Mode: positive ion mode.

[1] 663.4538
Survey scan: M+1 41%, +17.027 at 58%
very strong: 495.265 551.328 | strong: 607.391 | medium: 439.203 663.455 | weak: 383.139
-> [M+H]+, C42H63O4P, CC(C)(C)c1cc(C(C)(C)C)ccc1OP(=O)(Oc1ccc(C(C)(C)C)cc1C(C)(C)C)Oc1ccc(C(C)(C)C)cc1C(C)(C)C, Tris(2,4-di-tert-butylphenyl)phosphate [level 2]. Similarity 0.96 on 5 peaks. It comes off at 5.2 min. Energy setting: 25.
Peaks: 439.203 C26H32O4P+; 495.265 C30H40O4P+; 551.328 C34H48O4P+; 607.391 C38H56O4P+ (loss of C4H8); 663.455 C42H64O4P+ precursor

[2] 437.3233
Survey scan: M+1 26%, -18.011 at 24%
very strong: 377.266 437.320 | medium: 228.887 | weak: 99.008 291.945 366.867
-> Unknown. It comes off at 5.3 min. Energy setting: 25.

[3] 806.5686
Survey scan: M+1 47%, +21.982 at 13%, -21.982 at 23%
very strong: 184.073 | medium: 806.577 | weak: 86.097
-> Fragments are those of a phosphatidylcholine. Mass fits PC 38:6, C46H80NO8P, as [M+H]+. It comes off at 5.3 min. Energy setting: 25.
Peaks: 86.097 C5H12N+; 184.073 C5H15NO4P+; 806.577 C46H81NO8P+ precursor

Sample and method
Source: Mus musculus
Mass spectrometer: Thermo Q Exactive Plus Orbitrap
Run details: genotype: wild type; treatment: 24 h fasting then N-acetylcysteine; material: liver; method: positive mode, reversed phase C18; time: 3 h NAC
Project: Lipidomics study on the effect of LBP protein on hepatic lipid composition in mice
